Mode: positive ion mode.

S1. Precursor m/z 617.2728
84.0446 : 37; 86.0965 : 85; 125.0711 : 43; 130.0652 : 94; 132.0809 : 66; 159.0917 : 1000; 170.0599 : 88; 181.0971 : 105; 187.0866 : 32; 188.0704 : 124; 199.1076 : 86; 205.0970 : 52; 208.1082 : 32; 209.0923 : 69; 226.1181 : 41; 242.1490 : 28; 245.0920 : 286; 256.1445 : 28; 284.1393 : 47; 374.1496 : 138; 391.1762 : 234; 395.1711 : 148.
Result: C32H37N6O7+; most likely C32H36N6O7 as [M+H]+. No structure assigned. tR 5.1 min.
Peaks: 395.1711 = C21H23N4O4+; 374.1496 = C22H20N3O3+; 284.1393 = C16H18N3O2+; 245.0920 = C13H13N2O3+; 226.1181 = C10H16N3O3+; 209.0923 = C10H13N2O3+; 205.0970 = C11H13N2O2+; 199.1076 = C9H15N2O3+; 188.0704 = C11H10NO2+; 181.0971 = C9H13N2O2+; 170.0599 = C11H8NO+; 159.0917 = C10H11N2+; 132.0809 = C9H10N+; 130.0652 = C9H8N+; 125.0711 = C6H9N2O+; 86.0965 = C5H12N+
Candidates for C32H36N6O7 [M+H]+, with the chance of each: NC(CCC(=O)O)C(=O)N1CCCC1C(=O)NC(Cc1c[nH]c2ccccc12)C(=O)NC(Cc1c[nH]c2ccccc12)C(=O)O (in silico) 0.17; none of these 0.83

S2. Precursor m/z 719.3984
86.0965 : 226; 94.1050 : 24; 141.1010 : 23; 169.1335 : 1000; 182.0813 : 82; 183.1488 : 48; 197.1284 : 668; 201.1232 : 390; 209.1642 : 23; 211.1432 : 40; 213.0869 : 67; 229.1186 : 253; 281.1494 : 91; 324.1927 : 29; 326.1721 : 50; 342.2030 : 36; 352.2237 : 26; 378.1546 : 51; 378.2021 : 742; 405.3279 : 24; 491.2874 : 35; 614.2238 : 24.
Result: C35H55N6O10+; most likely C35H54N6O10 as [M+H]+. No structure assigned. Likely class: Polypeptides. tR 4.9 min.
Peaks: 378.2021 = C19H28N3O5+; 326.1721 = C15H24N3O5+; 281.1494 = C14H21N2O4+; 229.1186 = C10H17N2O4+; 213.0869 = C9H13N2O4+; 201.1232 = C9H17N2O3+; 197.1284 = C10H17N2O2+; 183.1488 = C10H19N2O+; 182.0813 = C9H12NO3+; 169.1335 = C9H17N2O+; 86.0965 = C5H12N+

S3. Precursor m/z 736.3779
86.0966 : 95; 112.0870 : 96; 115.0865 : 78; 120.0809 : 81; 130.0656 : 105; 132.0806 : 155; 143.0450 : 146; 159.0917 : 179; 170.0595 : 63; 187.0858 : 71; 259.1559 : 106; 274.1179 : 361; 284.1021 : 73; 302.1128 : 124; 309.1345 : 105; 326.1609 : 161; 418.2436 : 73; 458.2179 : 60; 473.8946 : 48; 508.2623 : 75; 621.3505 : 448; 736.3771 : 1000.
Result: C36H50N9O8+; most likely C36H49N9O8 as [M+H]+. No structure assigned. Likely class: Polypeptides. tR 5.1 min.
Peaks: 736.3771 = C36H50N9O8+ precursor; 621.3505 = C32H45N8O5+; 508.2623 = C21H34N9O6+; 302.1128 = C15H16N3O4+; 274.1179 = C14H16N3O3+; 259.1559 = C14H19N4O+; 187.0858 = C11H11N2O+; 170.0595 = C11H8NO+; 159.0917 = C10H11N2+; 143.0450 = C5H7N2O3+; 132.0806 = C9H10N+; 130.0656 = C9H8N+; 120.0809 = C8H10N+; 115.0865 = C5H11N2O+; 112.0870 = C5H10N3+; 86.0966 = C5H12N+

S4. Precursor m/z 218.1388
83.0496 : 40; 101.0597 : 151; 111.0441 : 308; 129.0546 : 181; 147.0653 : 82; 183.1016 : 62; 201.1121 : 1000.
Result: The ion is C10H20NO4+. tR 5.0 min.
Peaks: 201.1121 = C10H17O4+ loss of NH3; 183.1016 = C10H15O3+ loss of H2O + NH3; 147.0653 = C6H11O4+ loss of C4H9N; 129.0546 = C6H9O3+ loss of C4H11NO; 111.0441 = C6H7O2+; 101.0597 = C5H9O2+; 83.0496 = C5H7O+

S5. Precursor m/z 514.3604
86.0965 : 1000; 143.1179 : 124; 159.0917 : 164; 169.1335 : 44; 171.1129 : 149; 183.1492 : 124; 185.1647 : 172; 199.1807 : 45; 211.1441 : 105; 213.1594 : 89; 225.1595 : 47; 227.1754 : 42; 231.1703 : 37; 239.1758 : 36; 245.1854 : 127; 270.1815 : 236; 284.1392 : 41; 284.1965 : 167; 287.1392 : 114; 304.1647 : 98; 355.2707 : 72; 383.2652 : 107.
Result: C25H48N5O6+; most likely C25H47N5O6 as [M+H]+. No structure assigned. tR 5.0 min.
Peaks: 383.2652 = C19H35N4O4+; 355.2707 = C18H35N4O3+; 284.1965 = C14H26N3O3+; 270.1815 = C13H24N3O3+; 245.1854 = C12H25N2O3+; 227.1754 = C12H23N2O2+; 225.1595 = C12H21N2O2+; 213.1594 = C11H21N2O2+; 211.1441 = C11H19N2O2+; 199.1807 = C11H23N2O+; 185.1647 = C10H21N2O+; 183.1492 = C10H19N2O+; 171.1129 = C8H15N2O2+; 169.1335 = C9H17N2O+; 159.0917 = C10H11N2+; 143.1179 = C7H15N2O+; 86.0965 = C5H12N+

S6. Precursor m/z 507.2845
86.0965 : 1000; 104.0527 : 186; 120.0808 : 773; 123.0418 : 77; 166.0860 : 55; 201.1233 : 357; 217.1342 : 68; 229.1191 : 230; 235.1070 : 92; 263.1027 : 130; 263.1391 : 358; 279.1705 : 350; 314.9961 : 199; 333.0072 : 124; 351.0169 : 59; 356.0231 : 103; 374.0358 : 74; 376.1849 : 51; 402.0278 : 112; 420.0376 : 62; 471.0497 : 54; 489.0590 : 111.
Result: C25H39N4O7+; most likely C25H38N4O7 as [M+H]+. No structure assigned. tR 5.0 min.
Peaks: 279.1705 = C15H23N2O3+; 263.1391 = C14H19N2O3+; 263.1027 = C13H15N2O4+; 235.1070 = C12H15N2O3+; 229.1191 = C10H17N2O4+; 217.1342 = C13H17N2O+; 201.1233 = C9H17N2O3+; 166.0860 = C9H12NO2+; 120.0808 = C8H10N+; 86.0965 = C5H12N+

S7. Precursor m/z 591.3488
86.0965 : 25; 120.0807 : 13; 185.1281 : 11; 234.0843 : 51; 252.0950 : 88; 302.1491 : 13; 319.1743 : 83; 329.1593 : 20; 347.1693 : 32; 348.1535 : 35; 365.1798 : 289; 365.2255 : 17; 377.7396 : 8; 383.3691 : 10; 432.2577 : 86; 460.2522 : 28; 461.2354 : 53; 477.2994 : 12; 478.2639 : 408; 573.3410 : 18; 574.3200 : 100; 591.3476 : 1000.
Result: C27H48N6NaO7+; most likely C27H48N6O7 as [M+Na]+. No structure assigned. This ion alone may not settle the call. tR 4.9 min.
Peaks: 591.3476 = C27H48N6NaO7+ precursor; 574.3200 = C27H45N5NaO7+ loss of NH3; 478.2639 = C21H37N5NaO6+; 461.2354 = C21H34N4NaO6+; 460.2522 = C21H35N5NaO5+; 432.2577 = C20H35N5NaO4+; 365.1798 = C15H26N4NaO5+; 348.1535 = C15H23N3NaO5+; 347.1693 = C15H24N4NaO4+; 86.0965 = C5H12N+

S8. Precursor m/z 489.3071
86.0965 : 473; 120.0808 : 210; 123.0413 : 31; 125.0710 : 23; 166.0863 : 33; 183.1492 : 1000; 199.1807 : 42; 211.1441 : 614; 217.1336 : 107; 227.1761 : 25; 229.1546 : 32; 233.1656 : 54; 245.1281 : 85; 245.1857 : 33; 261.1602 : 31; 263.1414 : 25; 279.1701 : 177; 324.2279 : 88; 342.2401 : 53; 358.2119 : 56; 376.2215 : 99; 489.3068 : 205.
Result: C26H41N4O5+; most likely C26H40N4O5 as [M+H]+. No structure assigned. tR 5.1 min.
Peaks: 489.3068 = C26H41N4O5+ precursor; 358.2119 = C20H28N3O3+; 324.2279 = C17H30N3O3+; 279.1701 = C15H23N2O3+; 245.1281 = C14H17N2O2+; 233.1656 = C14H21N2O+; 217.1336 = C13H17N2O+; 211.1441 = C11H19N2O2+; 199.1807 = C11H23N2O+; 183.1492 = C10H19N2O+; 120.0808 = C8H10N+; 86.0965 = C5H12N+

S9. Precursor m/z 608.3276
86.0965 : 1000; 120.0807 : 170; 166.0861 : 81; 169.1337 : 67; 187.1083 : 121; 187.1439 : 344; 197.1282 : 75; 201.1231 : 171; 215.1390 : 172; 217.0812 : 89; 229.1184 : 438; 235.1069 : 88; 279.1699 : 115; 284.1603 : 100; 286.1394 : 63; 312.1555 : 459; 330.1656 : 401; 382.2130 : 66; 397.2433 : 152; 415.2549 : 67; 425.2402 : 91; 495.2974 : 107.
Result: C29H46N5O9+; most likely C29H45N5O9 as [M+H]+. No structure assigned. tR 4.8 min.
Peaks: 425.2402 = C20H33N4O6+; 415.2549 = C19H35N4O6+; 382.2130 = C22H28N3O3+; 330.1656 = C14H24N3O6+; 312.1555 = C14H22N3O5+; 286.1394 = C12H20N3O5+; 284.1603 = C13H22N3O4+; 279.1699 = C15H23N2O3+; 235.1069 = C12H15N2O3+; 229.1184 = C10H17N2O4+; 217.0812 = C8H13N2O5+; 215.1390 = C10H19N2O3+; 201.1231 = C9H17N2O3+; 197.1282 = C10H17N2O2+; 187.1439 = C9H19N2O2+; 187.1083 = C8H15N2O3+; 169.1337 = C9H17N2O+; 166.0861 = C9H12NO2+; 120.0807 = C8H10N+; 86.0965 = C5H12N+

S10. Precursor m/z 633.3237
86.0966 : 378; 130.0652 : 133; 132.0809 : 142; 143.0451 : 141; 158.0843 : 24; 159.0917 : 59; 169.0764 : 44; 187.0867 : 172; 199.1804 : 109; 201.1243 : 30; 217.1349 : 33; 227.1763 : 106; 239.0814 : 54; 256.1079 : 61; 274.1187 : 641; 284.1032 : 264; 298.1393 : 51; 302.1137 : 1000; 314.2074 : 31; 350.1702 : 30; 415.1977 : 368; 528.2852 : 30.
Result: C30H45N6O9+; most likely C30H44N6O9 as [M+H]+. No structure assigned. tR 5.0 min.
Peaks: 302.1137 = C15H16N3O4+; 298.1393 = C13H20N3O5+; 284.1032 = C15H14N3O3+; 274.1187 = C14H16N3O3+; 256.1079 = C14H14N3O2+; 239.0814 = C14H11N2O2+; 227.1763 = C12H23N2O2+; 199.1804 = C11H23N2O+; 187.0867 = C11H11N2O+; 169.0764 = C11H9N2+; 159.0917 = C10H11N2+; 143.0451 = C5H7N2O3+; 132.0809 = C9H10N+; 130.0652 = C9H8N+; 86.0966 = C5H12N+

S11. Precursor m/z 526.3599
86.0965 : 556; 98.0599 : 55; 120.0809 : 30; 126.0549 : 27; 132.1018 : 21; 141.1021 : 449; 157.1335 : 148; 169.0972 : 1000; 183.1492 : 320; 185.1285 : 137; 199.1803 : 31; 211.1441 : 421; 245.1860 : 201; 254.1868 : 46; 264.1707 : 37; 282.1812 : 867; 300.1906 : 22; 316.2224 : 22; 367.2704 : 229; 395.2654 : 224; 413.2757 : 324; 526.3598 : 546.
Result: C26H48N5O6+; most likely C26H47N5O6 as [M+H]+. No structure assigned. tR 4.9 min.
Peaks: 526.3598 = C26H48N5O6+ precursor; 413.2757 = C20H37N4O5+; 395.2654 = C20H35N4O4+; 367.2704 = C19H35N4O3+; 282.1812 = C14H24N3O3+; 254.1868 = C13H24N3O2+; 245.1860 = C12H25N2O3+; 211.1441 = C11H19N2O2+; 185.1285 = C9H17N2O2+; 183.1492 = C10H19N2O+; 169.0972 = C8H13N2O2+; 157.1335 = C8H17N2O+; 141.1021 = C7H13N2O+; 98.0599 = C5H8NO+; 86.0965 = C5H12N+
Candidates for C26H47N5O6 [M+H]+, with the chance of each: CC(C)CC(N)C(=O)N1CCCC1C(=O)NC(C)C(=O)NC(CC(C)C)C(=O)NC(CC(C)C)C(=O)O 0.13; none of these 0.87

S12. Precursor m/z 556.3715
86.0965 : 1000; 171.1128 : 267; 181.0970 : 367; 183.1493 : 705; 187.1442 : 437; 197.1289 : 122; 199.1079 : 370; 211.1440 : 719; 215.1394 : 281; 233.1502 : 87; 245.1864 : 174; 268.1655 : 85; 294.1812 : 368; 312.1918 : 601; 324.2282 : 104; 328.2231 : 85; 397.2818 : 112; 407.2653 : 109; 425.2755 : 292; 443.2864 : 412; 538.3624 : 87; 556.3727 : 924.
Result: C27H50N5O7+; most likely C27H49N5O7 as [M+H]+. No structure assigned. tR 4.9 min.
Peaks: 556.3727 = C27H50N5O7+ precursor; 538.3624 = C27H48N5O6+ loss of H2O; 443.2864 = C21H39N4O6+; 425.2755 = C21H37N4O5+; 407.2653 = C21H35N4O4+; 397.2818 = C20H37N4O4+; 328.2231 = C16H30N3O4+; 324.2282 = C17H30N3O3+; 312.1918 = C15H26N3O4+; 294.1812 = C15H24N3O3+; 268.1655 = C13H22N3O3+; 245.1864 = C12H25N2O3+; 233.1502 = C10H21N2O4+; 215.1394 = C10H19N2O3+; 211.1440 = C11H19N2O2+; 199.1079 = C9H15N2O3+; 197.1289 = C10H17N2O2+; 187.1442 = C9H19N2O2+; 183.1493 = C10H19N2O+; 181.0970 = C9H13N2O2+; 171.1128 = C8H15N2O2+; 86.0965 = C5H12N+

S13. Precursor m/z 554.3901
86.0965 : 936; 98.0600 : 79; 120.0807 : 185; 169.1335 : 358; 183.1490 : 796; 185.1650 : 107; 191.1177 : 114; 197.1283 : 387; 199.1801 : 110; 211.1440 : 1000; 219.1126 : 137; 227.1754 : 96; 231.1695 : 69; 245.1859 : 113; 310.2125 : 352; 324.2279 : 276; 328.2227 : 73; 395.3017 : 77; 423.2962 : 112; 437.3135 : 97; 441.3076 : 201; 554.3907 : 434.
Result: C28H52N5O6+; most likely C28H51N5O6 as [M+H]+. No structure assigned. tR 5.1 min.
Peaks: 554.3907 = C28H52N5O6+ precursor; 441.3076 = C22H41N4O5+; 437.3135 = C23H41N4O4+; 423.2962 = C22H39N4O4+; 395.3017 = C21H39N4O3+; 328.2227 = C16H30N3O4+; 324.2279 = C17H30N3O3+; 310.2125 = C16H28N3O3+; 245.1859 = C12H25N2O3+; 231.1695 = C11H23N2O3+; 227.1754 = C12H23N2O2+; 219.1126 = C12H15N2O2+; 211.1440 = C11H19N2O2+; 199.1801 = C11H23N2O+; 197.1283 = C10H17N2O2+; 191.1177 = C11H15N2O+; 185.1650 = C10H21N2O+; 183.1490 = C10H19N2O+; 169.1335 = C9H17N2O+; 120.0807 = C8H10N+; 98.0600 = C5H8NO+; 86.0965 = C5H12N+

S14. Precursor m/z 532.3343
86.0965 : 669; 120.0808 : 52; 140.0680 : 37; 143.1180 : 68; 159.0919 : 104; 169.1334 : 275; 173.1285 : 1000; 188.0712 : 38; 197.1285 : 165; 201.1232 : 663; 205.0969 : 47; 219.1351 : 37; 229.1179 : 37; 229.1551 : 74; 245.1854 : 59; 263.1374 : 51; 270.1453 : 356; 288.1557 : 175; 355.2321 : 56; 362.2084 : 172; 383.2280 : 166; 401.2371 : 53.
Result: C24H46N5O8+; most likely C24H45N5O8 as [M+H]+. No structure assigned. tR 4.8 min.
Peaks: 383.2280 = C18H31N4O5+; 362.2084 = C21H30O5+•; 355.2321 = C16H35O8+; 288.1557 = C12H22N3O5+; 270.1453 = C12H20N3O4+; 245.1854 = C12H25N2O3+; 229.1551 = C11H21N2O3+; 205.0969 = C11H13N2O2+; 201.1232 = C9H17N2O3+; 197.1285 = C10H17N2O2+; 173.1285 = C8H17N2O2+; 169.1334 = C9H17N2O+; 159.0919 = C10H11N2+; 143.1180 = C7H15N2O+; 120.0808 = C8H10N+; 86.0965 = C5H12N+

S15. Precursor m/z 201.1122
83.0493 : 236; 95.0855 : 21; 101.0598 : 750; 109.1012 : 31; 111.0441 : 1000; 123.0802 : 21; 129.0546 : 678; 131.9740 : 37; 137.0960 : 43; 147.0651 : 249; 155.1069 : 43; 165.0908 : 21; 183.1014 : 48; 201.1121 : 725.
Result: The ion is C10H17O4+. tR 5.0 min.
Peaks: 201.1121 = C10H17O4+ precursor; 183.1014 = C10H15O3+ loss of H2O; 155.1069 = C9H15O2+ loss of CH2O2; 147.0651 = C6H11O4+ loss of C4H6; 137.0960 = C9H13O+ loss of CH2O2 + H2O; 129.0546 = C6H9O3+ loss of C4H8O; 111.0441 = C6H7O2+ loss of C4H10O2; 101.0598 = C5H9O2+; 83.0493 = C5H7O+

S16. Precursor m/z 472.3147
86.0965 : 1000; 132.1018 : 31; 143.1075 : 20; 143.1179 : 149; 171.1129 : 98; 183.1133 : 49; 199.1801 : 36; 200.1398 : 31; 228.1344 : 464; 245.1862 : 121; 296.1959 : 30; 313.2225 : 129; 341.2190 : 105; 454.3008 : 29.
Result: C22H42N5O6+; most likely C22H41N5O6 as [M+H]+. No structure assigned. tR 4.8 min.
Peaks: 341.2190 = C16H29N4O4+; 313.2225 = C15H29N4O3+; 245.1862 = C12H25N2O3+; 228.1344 = C10H18N3O3+; 183.1133 = C9H15N2O2+; 171.1129 = C8H15N2O2+; 143.1179 = C7H15N2O+; 86.0965 = C5H12N+

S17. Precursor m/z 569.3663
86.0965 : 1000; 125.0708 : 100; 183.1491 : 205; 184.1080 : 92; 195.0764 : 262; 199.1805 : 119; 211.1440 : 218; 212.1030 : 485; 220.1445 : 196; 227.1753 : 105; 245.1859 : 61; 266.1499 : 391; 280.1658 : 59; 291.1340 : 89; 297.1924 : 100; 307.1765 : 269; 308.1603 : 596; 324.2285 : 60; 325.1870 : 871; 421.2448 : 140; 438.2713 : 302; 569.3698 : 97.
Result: C27H49N6O7+; most likely C27H48N6O7 as [M+H]+. No structure assigned. tR 4.9 min.
Peaks: 569.3698 = C27H49N6O7+ precursor; 438.2713 = C21H36N5O5+; 421.2448 = C21H33N4O5+; 325.1870 = C15H25N4O4+; 324.2285 = C17H30N3O3+; 308.1603 = C15H22N3O4+; 297.1924 = C14H25N4O3+; 291.1340 = C15H19N2O4+; 280.1658 = C14H22N3O3+; 266.1499 = C13H20N3O3+; 245.1859 = C12H25N2O3+; 227.1753 = C12H23N2O2+; 220.1445 = C12H18N3O+; 212.1030 = C9H14N3O3+; 211.1440 = C11H19N2O2+; 199.1805 = C11H23N2O+; 195.0764 = C9H11N2O3+; 184.1080 = C8H14N3O2+; 183.1491 = C10H19N2O+; 125.0708 = C6H9N2O+; 86.0965 = C5H12N+

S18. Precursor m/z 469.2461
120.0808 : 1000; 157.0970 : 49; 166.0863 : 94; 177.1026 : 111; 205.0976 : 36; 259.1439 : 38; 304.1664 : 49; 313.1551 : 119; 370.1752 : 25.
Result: C25H33N4O5+; most likely C25H32N4O5 as [M+H]+. No structure assigned. Likely class: Polypeptides. tR 4.9 min.
Peaks: 313.1551 = C18H21N2O3+; 304.1664 = C16H22N3O3+; 177.1026 = C10H13N2O+; 166.0863 = C9H12NO2+; 157.0970 = C7H13N2O2+; 120.0808 = C8H10N+
Candidates for C25H32N4O5 [M+H]+, with the chance of each: CC(C)C(N)C(=O)NCC(=O)NC(Cc1ccccc1)C(=O)NC(Cc1ccccc1)C(=O)O 0.45; CCCC(N)C(=O)NCC(=O)NC(Cc1ccccc1)C(=O)NC(Cc1ccccc1)C(=O)O 0.09; none of these 0.46

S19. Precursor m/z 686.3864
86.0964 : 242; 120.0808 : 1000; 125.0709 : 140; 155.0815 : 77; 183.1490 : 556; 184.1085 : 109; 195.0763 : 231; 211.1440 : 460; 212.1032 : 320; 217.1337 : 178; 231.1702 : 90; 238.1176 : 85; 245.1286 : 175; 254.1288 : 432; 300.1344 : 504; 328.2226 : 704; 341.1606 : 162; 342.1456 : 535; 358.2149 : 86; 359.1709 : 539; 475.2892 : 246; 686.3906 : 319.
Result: C34H52N7O8+; most likely C34H51N7O8 as [M+H]+. No structure assigned. tR 5.1 min.
Peaks: 686.3906 = C34H52N7O8+ precursor; 328.2226 = C16H30N3O4+; 300.1344 = C16H18N3O3+; 254.1288 = C15H16N3O+; 245.1286 = C14H17N2O2+; 231.1702 = C11H23N2O3+; 217.1337 = C13H17N2O+; 212.1032 = C9H14N3O3+; 211.1440 = C11H19N2O2+; 195.0763 = C9H11N2O3+; 184.1085 = C8H14N3O2+; 183.1490 = C10H19N2O+; 155.0815 = C7H11N2O2+; 125.0709 = C6H9N2O+; 120.0808 = C8H10N+; 86.0964 = C5H12N+

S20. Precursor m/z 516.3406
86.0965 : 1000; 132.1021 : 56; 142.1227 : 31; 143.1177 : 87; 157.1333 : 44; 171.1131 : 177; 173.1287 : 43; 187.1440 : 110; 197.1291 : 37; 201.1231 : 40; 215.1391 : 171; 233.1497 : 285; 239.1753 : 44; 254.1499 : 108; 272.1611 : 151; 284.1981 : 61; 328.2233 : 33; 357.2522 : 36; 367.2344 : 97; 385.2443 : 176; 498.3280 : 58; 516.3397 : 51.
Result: C24H46N5O7+; most likely C24H45N5O7 as [M+H]+. No structure assigned. Likely class: Carboxylic acids and derivatives. tR 4.8 min.
Peaks: 516.3397 = C24H46N5O7+ precursor; 498.3280 = C24H44N5O6+ loss of H2O; 385.2443 = C18H33N4O5+; 367.2344 = C18H31N4O4+; 272.1611 = C12H22N3O4+; 254.1499 = C12H20N3O3+; 239.1753 = C13H23N2O2+; 233.1497 = C10H21N2O4+; 215.1391 = C10H19N2O3+; 187.1440 = C9H19N2O2+; 173.1287 = C8H17N2O2+; 171.1131 = C8H15N2O2+; 157.1333 = C8H17N2O+; 143.1177 = C7H15N2O+; 132.1021 = C6H14NO2+; 86.0965 = C5H12N+

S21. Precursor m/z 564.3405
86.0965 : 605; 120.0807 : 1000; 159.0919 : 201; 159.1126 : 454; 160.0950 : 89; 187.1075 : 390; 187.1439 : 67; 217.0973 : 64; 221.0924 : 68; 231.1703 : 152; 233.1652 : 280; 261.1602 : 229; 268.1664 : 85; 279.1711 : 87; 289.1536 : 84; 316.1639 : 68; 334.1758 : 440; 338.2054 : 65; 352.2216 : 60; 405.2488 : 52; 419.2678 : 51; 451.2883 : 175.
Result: C28H46N5O7+; most likely C28H45N5O7 as [M+H]+. No structure assigned. tR 5.0 min.
Peaks: 405.2488 = C21H33N4O4+; 334.1758 = C17H24N3O4+; 279.1711 = C15H23N2O3+; 268.1664 = C13H22N3O3+; 261.1602 = C15H21N2O2+; 233.1652 = C14H21N2O+; 231.1703 = C11H23N2O3+; 221.0924 = C11H13N2O3+; 217.0973 = C12H13N2O2+; 187.1439 = C9H19N2O2+; 187.1075 = C8H15N2O3+; 159.1126 = C7H15N2O2+; 159.0919 = C10H11N2+; 120.0807 = C8H10N+; 86.0965 = C5H12N+

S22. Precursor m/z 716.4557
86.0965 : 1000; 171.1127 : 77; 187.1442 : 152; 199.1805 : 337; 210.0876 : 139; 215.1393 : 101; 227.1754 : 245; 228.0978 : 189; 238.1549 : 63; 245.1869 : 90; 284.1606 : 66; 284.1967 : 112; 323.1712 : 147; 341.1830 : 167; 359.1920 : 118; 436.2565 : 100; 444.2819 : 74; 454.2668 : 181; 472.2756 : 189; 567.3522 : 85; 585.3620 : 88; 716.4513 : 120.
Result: C33H62N7O10+; most likely C33H61N7O10 as [M+H]+. No structure assigned. tR 5.1 min.
Peaks: 716.4513 = C33H62N7O10+ precursor; 472.2756 = C21H38N5O7+; 436.2565 = C21H34N5O5+; 341.1830 = C15H25N4O5+; 284.1967 = C14H26N3O3+; 284.1606 = C13H22N3O4+; 245.1869 = C12H25N2O3+; 238.1549 = C12H20N3O2+; 228.0978 = C9H14N3O4+; 227.1754 = C12H23N2O2+; 215.1393 = C10H19N2O3+; 210.0876 = C9H12N3O3+; 199.1805 = C11H23N2O+; 187.1442 = C9H19N2O2+; 171.1127 = C8H15N2O2+; 86.0965 = C5H12N+

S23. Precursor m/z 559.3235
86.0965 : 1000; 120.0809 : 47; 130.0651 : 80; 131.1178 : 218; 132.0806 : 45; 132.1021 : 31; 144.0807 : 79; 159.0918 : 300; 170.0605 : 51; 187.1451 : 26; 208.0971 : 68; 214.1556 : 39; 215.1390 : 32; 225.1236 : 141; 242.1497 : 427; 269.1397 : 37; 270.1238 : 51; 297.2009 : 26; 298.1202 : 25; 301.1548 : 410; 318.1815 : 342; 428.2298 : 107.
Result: C28H43N6O6+; most likely C28H42N6O6 as [M+H]+. No structure assigned. tR 5.1 min.
Peaks: 428.2298 = C22H30N5O4+; 318.1815 = C17H24N3O3+; 301.1548 = C17H21N2O3+; 270.1238 = C15H16N3O2+; 242.1497 = C11H20N3O3+; 225.1236 = C11H17N2O3+; 208.0971 = C11H14NO3+; 170.0605 = C11H8NO+; 159.0918 = C10H11N2+; 144.0807 = C10H10N+; 132.0806 = C9H10N+; 131.1178 = C6H15N2O+; 130.0651 = C9H8N+; 120.0809 = C8H10N+; 86.0965 = C5H12N+

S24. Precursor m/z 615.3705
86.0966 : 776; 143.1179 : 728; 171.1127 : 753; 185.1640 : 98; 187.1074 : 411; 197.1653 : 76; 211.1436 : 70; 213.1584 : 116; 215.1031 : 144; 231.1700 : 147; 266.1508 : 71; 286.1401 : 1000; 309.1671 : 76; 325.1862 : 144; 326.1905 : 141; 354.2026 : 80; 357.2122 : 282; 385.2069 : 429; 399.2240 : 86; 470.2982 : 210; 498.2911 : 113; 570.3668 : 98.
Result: C28H51N6O9+; most likely C28H50N6O9 as [M+H]+. No structure assigned. tR 4.9 min.
Peaks: 498.2911 = C23H40N5O7+; 470.2982 = C22H40N5O6+; 399.2240 = C18H31N4O6+; 385.2069 = C17H29N4O6+; 354.2026 = C17H28N3O5+; 326.1905 = C24H24N+; 286.1401 = C12H20N3O5+; 266.1508 = C13H20N3O3+; 231.1700 = C11H23N2O3+; 211.1436 = C11H19N2O2+; 197.1653 = C11H21N2O+; 187.1074 = C8H15N2O3+; 185.1640 = C10H21N2O+; 171.1127 = C8H15N2O2+; 143.1179 = C7H15N2O+; 86.0966 = C5H12N+

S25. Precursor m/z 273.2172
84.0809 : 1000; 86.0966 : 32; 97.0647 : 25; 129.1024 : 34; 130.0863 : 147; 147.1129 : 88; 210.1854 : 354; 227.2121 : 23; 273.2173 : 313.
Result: C14H29N2O3+; most likely C14H28N2O3 as [M+H]+. No structure assigned. tR 4.8 min.
Peaks: 273.2173 = C14H29N2O3+ precursor; 210.1854 = C13H24NO+ loss of CH5NO2; 147.1129 = C6H15N2O2+; 130.0863 = C6H12NO2+; 84.0809 = C5H10N+
Candidates for C14H28N2O3 [M+H]+, with the chance of each: N(6)-(Octanoyl)lysine, CCCCCCCC(=O)NCCCCC(N)C(=O)O 0.30; Lys-C8:0, CCCCCCCC(=O)NC(CCCCN)C(=O)O 0.15; none of these 0.55

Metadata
Organism: Escherichia coli
Acquired on: Q Exactive
Preparation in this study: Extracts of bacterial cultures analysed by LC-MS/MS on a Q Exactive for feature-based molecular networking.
Strain: Nissle
Study: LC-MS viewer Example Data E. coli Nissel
